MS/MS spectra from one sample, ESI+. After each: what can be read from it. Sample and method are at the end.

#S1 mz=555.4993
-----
peak 57.0704 / 540 (C4H9+)
peak 69.0703 / 396 (C5H9+)
peak 71.0859 / 482 (C5H11+)
peak 81.0701 / 484 (C6H9+)
peak 83.0858 / 502 (C6H11+)
peak 85.1014 / 338 (C6H13+)
peak 95.0856 / 489 (C7H11+)
peak 97.1013 / 435 (C7H13+)
peak 109.1013 / 335 (C8H13+)
peak 121.1013 / 430 (C9H13+)
peak 135.1169 / 551 (C10H15+)
peak 149.1327 / 455 (C11H17+)
peak 219.2112 / 687 (C16H27+)
peak 237.2215 / 999 (C16H29O+)
peak 247.2422 / 442 (C18H31+)
peak 255.2319 / 736 (C16H31O2+)
peak 265.2519 / 856 (C18H33O+)
peak 283.2626 / 418 (C18H35O2+)
-----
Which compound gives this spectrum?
C34H67O5+; most likely C34H66O5 as [M+H]+. No structure assigned. Estimated probability 0.95. tR 6.2 min.

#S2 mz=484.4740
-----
peak 57.0705 / 64 (C4H9+)
peak 60.0449 / 228 (C2H6NO+)
peak 67.0546 / 82 (C5H7+)
peak 69.0704 / 73 (C5H9+)
peak 70.0655 / 61 (C4H8N+)
peak 81.0701 / 163 (C6H9+)
peak 83.0857 / 96 (C6H11+)
peak 95.0856 / 199 (C7H11+)
peak 97.1014 / 59 (C7H13+)
peak 109.1015 / 110 (C8H13+)
peak 182.1908 / 77 (C12H24N+)
peak 200.2011 / 422 (C12H26NO+)
peak 266.2841 / 269 (C18H36N+)
peak 284.2945 / 489 (C18H38NO+)
peak 285.2985 / 75
peak 466.4623 / 999 (C30H60NO2+ (loss of H2O))
peak 467.4659 / 342
peak 484.4712 / 64 (precursor)
-----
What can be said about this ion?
C30H62NO3+; most likely C30H61NO3 as [M+H]+. No structure assigned. Likely class: Sphingolipids. Estimated probability 0.99. tR 6.2 min.

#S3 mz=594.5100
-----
peak 67.0547 / 257 (C5H7+)
peak 81.0701 / 466 (C6H9+)
peak 83.0858 / 422 (C6H11+)
peak 93.0700 / 338 (C7H9+)
peak 95.0856 / 497 (C7H11+)
peak 99.0442 / 885 (C5H7O2+)
peak 107.0857 / 289 (C8H11+)
peak 109.1013 / 281 (C8H13+)
peak 121.1014 / 547 (C9H13+)
peak 135.1170 / 516 (C10H15+)
peak 149.1324 / 279 (C11H17+)
peak 233.2266 / 999 (C17H29+)
peak 243.2110 / 260 (C18H27+)
peak 261.2214 / 441 (C18H29O+)
peak 277.2164 / 421 (C18H29O2+)
peak 279.2316 / 776 (C18H31O2+)
peak 295.2265 / 313 (C18H31O3+)
peak 297.2423 / 711 (C18H33O3+)
-----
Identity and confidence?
C36H68NO5+; most likely C36H64O5 as [M+NH4]+. No structure assigned. Likely class: Fatty Acyls. Estimated probability 0.93. tR 6.2 min.

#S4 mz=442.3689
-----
peak 58.0294 / 100 (C2H4NO+)
peak 67.0547 / 98 (C5H7+)
peak 69.0703 / 49 (C5H9+)
peak 70.0656 / 82 (C4H8N+)
peak 81.0702 / 81 (C6H9+)
peak 84.0810 / 999 (C5H10N+)
peak 85.0842 / 38
peak 86.0603 / 96 (C4H8NO+)
peak 95.0856 / 84 (C7H11+)
peak 109.1014 / 56 (C8H13+)
peak 112.1125 / 69 (C7H14N+)
peak 133.1010 / 42 (C10H13+)
peak 147.1172 / 51 (C11H15+)
peak 384.3275 / 169 (C26H42NO+ (loss of C3H6O))
peak 385.3311 / 46
peak 424.3591 / 129 (C29H46NO+ (loss of H2O))
peak 425.3613 / 53
peak 442.3687 / 754 (precursor)
-----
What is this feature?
C29H48NO2+; most likely C29H47NO2 as [M+H]+. No structure assigned. Estimated probability 0.81. tR 6.2 min.
Ranked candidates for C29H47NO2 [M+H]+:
COC1CCC2(C)C(CCC3C4CCC5(CC(C)=C4CC32)OC2CC(C)CNC2C5C)C1, p=0.15
CC(CC1CCCCN(C)C1=O)C1CCC2C3CC=C4CC(O)CCC4(C)C3CCC12C, p=0.10
CCN1CCCC(CC(C)C2CCC3C4CC=C5CC(O)CCC5(C)C4CCC23C)C1=O, p=0.06
CC1=C2CC3C(CCC4CC(C)CCC43C)C2CCC2(C1)OC1CC(C)CN(O)C1C2C, p=0.04
CC(=O)OC1CCC2(C)C(=CCC3C2CCC2(C)C(C(C)C4CCC(C)CN4)CCC32)C1 (in silico), p=0.03
other, p=0.62

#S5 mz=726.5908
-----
peak 67.0547 / 30
peak 69.0704 / 31
peak 81.0702 / 107 (C6H9+)
peak 82.0657 / 31
peak 93.0699 / 29
peak 95.0856 / 96 (C7H11+)
peak 109.1015 / 36
peak 119.0857 / 376 (C9H11+)
peak 149.1330 / 34
peak 191.1066 / 91 (C12H15O2+)
peak 250.2531 / 79 (C17H32N+)
peak 262.2532 / 999 (C18H32N+)
peak 263.2564 / 270
peak 264.2689 / 387 (C18H34N+)
peak 265.2725 / 64
peak 280.2622 / 55 (C18H34NO+)
peak 546.5236 / 71 (C36H68NO2+)
peak 547.5277 / 29
-----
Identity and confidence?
hexosylceramide; HexCer 36:2;O2; C42H79NO8; [M+H]+. tR 6.3 min.

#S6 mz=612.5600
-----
peak 57.0705 / 378 (C4H9+)
peak 60.0449 / 687
peak 69.0703 / 564 (C5H9+)
peak 71.0859 / 249 (C5H11+)
peak 81.0704 / 529 (C6H9+)
peak 83.0857 / 503 (C6H11+)
peak 95.0858 / 537 (C7H11+)
peak 97.1014 / 759 (C7H13+)
peak 109.1013 / 337 (C8H13+)
peak 111.1170 / 451 (C8H15+)
peak 121.1011 / 285 (C9H13+)
peak 133.1014 / 272 (C10H13+)
peak 135.1171 / 260 (C10H15+)
peak 245.2268 / 462 (C18H29+)
peak 263.2373 / 999 (C18H31O+)
peak 264.2687 / 392 (C18H34N+)
peak 411.3625 / 330
peak 594.5822 / 310
-----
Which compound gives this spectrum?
Composition C37H74NO5+; not identified further. Estimated probability 0.98. tR 6.3 min.

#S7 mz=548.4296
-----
peak 57.0705 / 101 (C4H9+)
peak 59.0497 / 101 (C3H7O+)
peak 69.0702 / 74 (C5H9+)
peak 71.0860 / 106 (C5H11+)
peak 81.0703 / 88 (C6H9+)
peak 87.0444 / 327 (C4H7O2+)
peak 89.0600 / 185
peak 95.0857 / 111 (C7H11+)
peak 105.0340 / 432 (C7H5O+)
peak 105.0402 / 66
peak 133.0862 / 89
peak 149.0598 / 91 (C9H9O2+)
peak 163.0755 / 999 (C10H11O2+)
peak 164.0795 / 77
peak 235.1310 / 175
peak 351.3272 / 591 (C23H43O2+)
peak 352.3309 / 98
peak 403.4032 / 70
-----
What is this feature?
Composition C33H58NO5+; not identified further. Estimated probability 0.92. tR 6.5 min.

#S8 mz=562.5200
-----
peak 56.0501 / 17
peak 67.0547 / 20
peak 81.0702 / 24
peak 82.0654 / 44 (C5H8N+)
peak 93.0701 / 17
peak 95.0857 / 22
peak 109.1013 / 13
peak 121.1013 / 15
peak 252.2688 / 98 (C17H34N+)
peak 253.2724 / 14
peak 262.2530 / 41 (C18H32N+)
peak 264.2686 / 999 (C18H34N+)
peak 265.2721 / 170
peak 282.2790 / 111 (C18H36NO+)
peak 283.2824 / 18
peak 526.4993 / 12
peak 544.5092 / 35
peak 545.5131 / 15
-----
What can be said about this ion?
Lipid: Cer 18:1;O2/18:2 (C36H67NO3, [M+H]+). tR 6.5 min.

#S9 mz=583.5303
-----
peak 57.0704 / 419 (C4H9+)
peak 69.0703 / 348 (C5H9+)
peak 71.0859 / 414 (C5H11+)
peak 81.0702 / 360 (C6H9+)
peak 83.0858 / 370 (C6H11+)
peak 85.1014 / 287 (C6H13+)
peak 95.0857 / 402 (C7H11+)
peak 97.1013 / 354 (C7H13+)
peak 109.1013 / 264 (C8H13+)
peak 121.1013 / 314 (C9H13+)
peak 135.1170 / 375 (C10H15+)
peak 139.1119 / 179 (C9H15O+)
peak 149.1328 / 296 (C11H17+)
peak 163.1484 / 223 (C12H19+)
peak 247.2422 / 536 (C18H31+)
peak 265.2526 / 999 (C18H33O+)
peak 266.2560 / 177
peak 283.2630 / 460 (C18H35O2+)
-----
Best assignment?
Composition C36H71O5+; not identified further. This ion alone may not settle the call. Estimated probability 0.94. tR 6.6 min.

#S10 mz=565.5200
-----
peak 57.0705 / 414 (C4H9+)
peak 67.0547 / 204 (C5H7+)
peak 69.0703 / 375 (C5H9+)
peak 71.0859 / 327 (C5H11+)
peak 81.0702 / 446 (C6H9+)
peak 83.0858 / 487 (C6H11+)
peak 85.1014 / 256 (C6H13+)
peak 95.0857 / 461 (C7H11+)
peak 97.1014 / 438 (C7H13+)
peak 109.1014 / 286 (C8H13+)
peak 121.1013 / 391 (C9H13+)
peak 135.1170 / 418 (C10H15+)
peak 139.1118 / 172 (C9H15O+)
peak 149.1327 / 268 (C11H17+)
peak 163.1484 / 195 (C12H19+)
peak 247.2423 / 521 (C18H31+)
peak 265.2526 / 999 (C18H33O+)
peak 266.2560 / 188
-----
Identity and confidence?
Composition C36H69O4+; not identified further. Estimated probability 1.00. tR 6.6 min.

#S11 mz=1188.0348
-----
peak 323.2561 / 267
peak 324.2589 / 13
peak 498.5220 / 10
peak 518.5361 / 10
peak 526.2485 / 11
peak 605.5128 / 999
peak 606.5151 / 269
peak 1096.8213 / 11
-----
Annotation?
Unassigned. tR 6.6 min.

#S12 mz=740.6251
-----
peak 57.0704 / 215 (C4H9+)
peak 59.0498 / 36
peak 69.0703 / 38
peak 71.0859 / 233 (C5H11+)
peak 73.0652 / 75 (C4H9O+)
peak 83.0859 / 53 (C6H11+)
peak 85.1014 / 173 (C6H13+)
peak 87.0443 / 75 (C4H7O2+)
peak 89.0599 / 999
peak 90.0631 / 31
peak 97.1014 / 82 (C7H13+)
peak 99.1170 / 26
peak 111.1170 / 37
peak 117.0912 / 67 (C6H13O2+)
peak 131.0709 / 31
peak 133.0861 / 510
peak 177.1125 / 159
peak 447.3470 / 34
-----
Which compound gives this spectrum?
C40H86NO10+; most likely C40H82O10 as [M+NH4]+. No structure assigned. Estimated probability 0.91. tR 6.6 min.
Ranked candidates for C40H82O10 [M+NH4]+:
CCCCCCCCCCCCCCCCCCCCCCOCCOCCOCCOCCOCCOCCOCCOCCOCCO (in silico), p=0.16
other, p=0.84

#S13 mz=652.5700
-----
peak 57.0705 / 250 (C4H9+)
peak 69.0703 / 36
peak 71.0860 / 245 (C5H11+)
peak 73.0651 / 66 (C4H9O+)
peak 83.0858 / 48 (C6H11+)
peak 85.1015 / 185 (C6H13+)
peak 87.0443 / 47 (C4H7O2+)
peak 89.0599 / 999
peak 90.0634 / 31
peak 97.1014 / 78 (C7H13+)
peak 99.1171 / 26
peak 111.1169 / 34
peak 117.0912 / 47 (C6H13O2+)
peak 133.0861 / 529
peak 177.1124 / 148
peak 327.2011 / 66 (C14H31O8+)
peak 447.3476 / 30
peak 635.5463 / 25
-----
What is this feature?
C36H78NO8+; most likely C36H74O8 as [M+NH4]+. No structure assigned. Likely class: Organooxygen compounds. Estimated probability 0.98. tR 6.7 min.
Ranked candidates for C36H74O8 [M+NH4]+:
CCCCCCCCCCCCCCCCCCCCCCOCCOCCOCCOCCOCCOCCOCCO (in silico), p=0.17
other, p=0.83

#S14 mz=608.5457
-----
peak 57.0705 / 247 (C4H9+)
peak 59.0497 / 67 (C3H7O+)
peak 69.0704 / 71 (C5H9+)
peak 71.0860 / 263 (C5H11+)
peak 73.0652 / 59 (C4H9O+)
peak 81.0703 / 56 (C6H9+)
peak 83.0858 / 94 (C6H11+)
peak 85.1014 / 181 (C6H13+)
peak 89.0599 / 999
peak 95.0858 / 52 (C7H11+)
peak 97.1014 / 114 (C7H13+)
peak 111.1171 / 58 (C8H15+)
peak 133.0861 / 478
peak 177.1124 / 145
peak 245.2269 / 56 (C18H29+)
peak 263.2373 / 62 (C18H31O+)
peak 283.1750 / 105 (C12H27O7+)
peak 591.5209 / 45 (C34H71O7+ (loss of NH3))
-----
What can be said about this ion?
C34H74NO7+; most likely C34H70O7 as [M+NH4]+. No structure assigned. Estimated probability 0.92. tR 6.7 min.
Ranked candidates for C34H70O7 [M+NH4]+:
CCCCCCCCCCCCCCCCCCCCCCOCCOCCOCCOCCOCCOCCO (in silico), p=0.15
CCCCCCCCCCCCCCCCCCCCCOCC(C)OCCOCCOCCOCCOCCO (in silico), p=0.03
CCCCCCCCCCCCCCCCCCCCOCC(C)OCC(C)OCCOCCOCCOCCO (in silico), p=0.03
other, p=0.79

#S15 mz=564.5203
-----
peak 57.0704 / 220 (C4H9+)
peak 69.0703 / 35
peak 71.0859 / 248 (C5H11+)
peak 73.0652 / 39
peak 83.0858 / 36
peak 85.1014 / 169 (C6H13+)
peak 89.0599 / 999
peak 90.0633 / 30
peak 97.1013 / 49 (C7H13+)
peak 111.1170 / 35
peak 133.0861 / 477
peak 151.0968 / 35
peak 177.1125 / 75
peak 239.1492 / 159 (C10H23O6+)
peak 282.2787 / 46 (C18H36NO+)
peak 310.3107 / 38
peak 547.4941 / 93 (C32H67O6+ (loss of NH3))
peak 548.4949 / 36
-----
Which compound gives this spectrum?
C32H70NO6+; most likely C32H66O6 as [M+NH4]+. No structure assigned. Likely class: Organooxygen compounds. Estimated probability 0.96. tR 6.7 min.
Ranked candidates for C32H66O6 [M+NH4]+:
2-[2-[2-[2-(2-docosoxyethoxy)ethoxy]ethoxy]ethoxy]ethanol, CCCCCCCCCCCCCCCCCCCCCCOCCOCCOCCOCCOCCO, p=0.49
CCCCCCCCCCCCOCCOCCOCCOCCOCCOCCCCCCCCCC, p=0.04
other, p=0.47

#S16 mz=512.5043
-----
peak 57.0705 / 91
peak 60.0449 / 324
peak 67.0547 / 107
peak 69.0703 / 79
peak 70.0655 / 77
peak 81.0702 / 187
peak 83.0859 / 88
peak 95.0856 / 216 (C7H11+)
peak 97.1013 / 95 (C7H13+)
peak 109.1014 / 111 (C8H13+)
peak 228.2327 / 421 (C14H30NO+)
peak 256.2637 / 150 (C16H34NO+)
peak 266.2844 / 319 (C18H36N+)
peak 284.2947 / 507 (C18H38NO+)
peak 285.2986 / 104
peak 302.3062 / 77 (C18H40NO2+)
peak 494.4937 / 999 (C32H64NO2+ (loss of H2O))
peak 495.4970 / 360
-----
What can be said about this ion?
Level 3: C32H65NO3 | [M+H]+ | Cer 32:0;O2 or isomer. Belongs to ceramide. tR 6.7 min.

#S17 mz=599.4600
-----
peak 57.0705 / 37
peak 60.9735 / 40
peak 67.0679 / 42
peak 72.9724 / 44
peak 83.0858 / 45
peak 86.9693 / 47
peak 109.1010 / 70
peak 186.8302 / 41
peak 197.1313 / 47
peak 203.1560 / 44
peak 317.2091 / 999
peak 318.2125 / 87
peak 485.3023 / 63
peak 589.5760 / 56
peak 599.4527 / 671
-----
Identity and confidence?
No confident match or formula. tR 6.7 min.

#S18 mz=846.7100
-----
peak 60.0448 / 905 (C2H6NO+)
peak 83.0857 / 71 (C6H11+)
peak 86.0602 / 82 (C4H8NO+)
peak 87.0444 / 102 (C4H7O2+)
peak 93.0699 / 79 (C7H9+)
peak 95.0856 / 96 (C7H11+)
peak 97.1014 / 71 (C7H13+)
peak 135.1165 / 79 (C10H15+)
peak 252.2683 / 110 (C17H34N+)
peak 264.2696 / 452 (C18H34N+)
peak 265.2517 / 280 (C18H33O+)
peak 282.2787 / 999 (C18H36NO+)
peak 283.2837 / 92
peak 300.2890 / 261 (C18H38NO2+)
peak 487.1225 / 73
peak 666.6382 / 464 (C42H84NO4+)
peak 667.6420 / 306 (C46H83O2+)
peak 827.2711 / 79
-----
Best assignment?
C48H96NO10+; most likely C48H95NO10 as [M+H]+. No structure assigned. Likely class: Sphingolipids. Estimated probability 0.96. tR 6.8 min.

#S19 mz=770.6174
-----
peak 56.0499 / 28
peak 67.0548 / 47 (C5H7+)
peak 69.0704 / 31
peak 81.0702 / 59 (C6H9+)
peak 93.0702 / 36
peak 94.0655 / 38
peak 95.0857 / 59 (C7H11+)
peak 109.1014 / 49 (C8H13+)
peak 119.0856 / 49 (C9H11+)
peak 121.1013 / 59 (C9H13+)
peak 133.1015 / 28
peak 245.2272 / 36
peak 250.2534 / 107 (C17H32N+)
peak 262.2531 / 999 (C18H32N+)
peak 263.2569 / 165
peak 280.2623 / 51 (C18H34NO+)
peak 309.2782 / 51 (C20H37O2+)
peak 572.5409 / 60 (C38H70NO2+)
-----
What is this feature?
C44H84NO9+; most likely C44H83NO9 as [M+H]+. No structure assigned. Likely class: Sphingolipids. Estimated probability 0.96. tR 6.8 min.

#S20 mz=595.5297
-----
peak 57.0705 / 617 (C4H9+)
peak 67.0547 / 407 (C5H7+)
peak 69.0703 / 618 (C5H9+)
peak 71.0860 / 436 (C5H11+)
peak 81.0701 / 845 (C6H9+)
peak 83.0859 / 747 (C6H11+)
peak 85.1015 / 387 (C6H13+)
peak 95.0857 / 743 (C7H11+)
peak 97.1013 / 673 (C7H13+)
peak 109.0650 / 349 (C7H9O+)
peak 109.1016 / 569 (C8H13+)
peak 121.1014 / 501 (C9H13+)
peak 135.1169 / 443 (C10H15+)
peak 151.0757 / 935 (C9H11O2+)
peak 245.2267 / 376 (C18H29+)
peak 263.2364 / 400 (C18H31O+)
peak 313.2731 / 999 (C19H37O3+)
peak 339.2924 / 457
-----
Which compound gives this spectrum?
Composition C37H71O5+; not identified further. Likely class: Glycerolipids. Estimated probability 1.00. tR 6.8 min.

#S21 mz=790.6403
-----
peak 60.0449 / 914 (C2H6NO+)
peak 83.0860 / 91 (C6H11+)
peak 87.0443 / 90 (C4H7O2+)
peak 89.0600 / 88
peak 95.0857 / 252 (C7H11+)
peak 121.1015 / 174 (C9H13+)
peak 149.0603 / 999 (C9H9O2+)
peak 184.0737 / 170 (C9H12O4+•)
peak 264.2685 / 591 (C18H34N+)
peak 265.2505 / 166
peak 282.2793 / 937 (C18H36NO+)
peak 283.2850 / 153
peak 300.2900 / 369 (C18H38NO2+)
peak 307.2635 / 203 (C20H35O2+)
peak 309.2786 / 616 (C20H37O2+)
peak 610.5763 / 597 (C38H76NO4+)
peak 611.5814 / 184
peak 628.5906 / 89 (C38H78NO5+)
-----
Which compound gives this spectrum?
C44H88NO10+; most likely C44H87NO10 as [M+H]+. No structure assigned. Estimated probability 0.93. tR 6.9 min.

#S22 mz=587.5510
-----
peak 57.0706 / 8 (C4H9+)
peak 83.0859 / 7 (C6H11+)
peak 89.0601 / 7
peak 95.0859 / 10 (C7H11+)
peak 109.1020 / 7 (C8H13+)
peak 121.1016 / 6 (C9H13+)
peak 245.2299 / 6
peak 283.2635 / 10 (C18H35O2+)
peak 358.7281 / 5
peak 435.0598 / 6
peak 470.1178 / 5
peak 587.5486 / 999 (precursor)
-----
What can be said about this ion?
Composition C38H71N2O2+; not identified further. This ion alone may not settle the call. Estimated probability 0.96. tR 7.0 min.

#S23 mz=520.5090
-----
peak 56.0500 / 17
peak 60.0450 / 12
peak 67.0547 / 13
peak 81.0702 / 19
peak 82.0654 / 45 (C5H8N+)
peak 93.0700 / 11
peak 95.0857 / 20
peak 121.1013 / 12
peak 236.2376 / 41 (C16H30N+)
peak 252.2688 / 96 (C17H34N+)
peak 253.2722 / 17
peak 256.2636 / 20
peak 264.2686 / 999 (C18H34N+)
peak 265.2721 / 177
peak 282.2790 / 107 (C18H36NO+)
peak 283.2824 / 19
peak 502.4981 / 11
peak 520.5093 / 36 (precursor)
-----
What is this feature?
Composition C34H66NO2+; not identified further. Likely class: Sphingolipids. Estimated probability 1.00. tR 7.0 min.

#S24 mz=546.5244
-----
peak 56.0501 / 21
peak 60.0449 / 14
peak 67.0547 / 20
peak 81.0702 / 18
peak 82.0654 / 48 (C5H8N+)
peak 93.0701 / 18
peak 95.0858 / 28
peak 109.1013 / 15
peak 121.1014 / 17
peak 135.1169 / 14
peak 252.2689 / 88 (C17H34N+)
peak 262.2530 / 112 (C18H32N+)
peak 263.2574 / 17
peak 264.2686 / 999 (C18H34N+)
peak 265.2722 / 180
peak 282.2790 / 109 (C18H36NO+)
peak 283.2839 / 20
peak 546.5238 / 25 (precursor)
-----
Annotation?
Lipid: Cer 18:1;O2/18:1 (C36H69NO3, [M+H-H2O]+). tR 7.1 min.

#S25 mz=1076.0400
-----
peak 57.0340 / 16
peak 59.0496 / 33
peak 82.0652 / 21
peak 95.0857 / 15
peak 121.1015 / 13
peak 236.2378 / 51 (C16H30N+)
peak 252.2690 / 106 (C17H34N+)
peak 256.2632 / 15
peak 264.2686 / 999 (C18H34N+)
peak 265.2722 / 138
peak 282.2789 / 118 (C18H36NO+)
peak 283.2819 / 20
peak 490.4977 / 16
peak 502.5000 / 42 (C34H64NO+)
peak 520.5095 / 208
peak 521.5125 / 59
-----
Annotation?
Composition C68H135N2O6+; not identified further. Likely class: Sphingolipids. Estimated probability 1.00. tR 7.1 min.

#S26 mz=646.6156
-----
peak 56.0500 / 28
peak 57.0341 / 34
peak 59.0497 / 133 (C3H7O+)
peak 67.0547 / 30
peak 81.0702 / 53 (C6H9+)
peak 82.0654 / 77 (C5H8N+)
peak 83.0857 / 28
peak 95.0856 / 48 (C7H11+)
peak 250.2531 / 103 (C17H32N+)
peak 252.2685 / 68 (C17H34N+)
peak 262.2531 / 999 (C18H32N+)
peak 263.2565 / 174
peak 264.2686 / 848 (C18H34N+)
peak 265.2720 / 146
peak 280.2634 / 117 (C18H34NO+)
peak 282.2793 / 98 (C18H36NO+)
peak 309.2789 / 31
peak 628.6059 / 40
-----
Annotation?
[M+H]+ of Cer 42:3;O2, C42H79NO3 (rule-based lipid annotation). tR 7.1 min.

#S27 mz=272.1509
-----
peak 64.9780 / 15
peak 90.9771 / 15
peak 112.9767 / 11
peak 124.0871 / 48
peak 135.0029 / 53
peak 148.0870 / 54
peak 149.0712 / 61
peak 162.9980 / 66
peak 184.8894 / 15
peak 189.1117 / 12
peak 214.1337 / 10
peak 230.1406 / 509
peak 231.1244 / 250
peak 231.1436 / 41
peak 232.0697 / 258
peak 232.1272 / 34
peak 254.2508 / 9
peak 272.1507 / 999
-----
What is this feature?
Unassigned. tR 7.2 min.

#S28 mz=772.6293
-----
peak 56.0501 / 35
peak 81.0702 / 34
peak 82.0656 / 32
peak 95.0855 / 33
peak 109.0763 / 160
peak 110.0715 / 630
peak 111.0919 / 213
peak 236.2378 / 183 (C16H30N+)
peak 237.2411 / 28
peak 252.2692 / 155 (C17H34N+)
peak 264.2688 / 999 (C18H34N+)
peak 265.2722 / 185
peak 282.2797 / 69 (C18H36NO+)
peak 562.5563 / 34
peak 574.5580 / 120 (C38H72NO2+)
peak 575.5605 / 58
peak 592.5654 / 54 (C38H74NO3+)
peak 593.5681 / 29
-----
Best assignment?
C44H86NO9+; most likely C44H85NO9 as [M+H]+. No structure assigned. Likely class: Fatty Acyls. Estimated probability 0.97. tR 7.2 min.

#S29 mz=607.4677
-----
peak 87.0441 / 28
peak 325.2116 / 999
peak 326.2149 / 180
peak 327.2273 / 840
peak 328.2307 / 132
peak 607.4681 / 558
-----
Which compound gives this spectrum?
No confident match or formula. tR 7.3 min.

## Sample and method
Organism: Homo sapiens
Instrument: Q Exactive
Study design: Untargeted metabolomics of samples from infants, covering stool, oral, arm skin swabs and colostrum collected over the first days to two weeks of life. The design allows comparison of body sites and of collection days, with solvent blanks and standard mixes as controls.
Sample metadata: material: feces; time: day 7; method: C18 reverse phase, positive ESI, Q Exactive; extract: ethanol-water (9:1)
MassIVE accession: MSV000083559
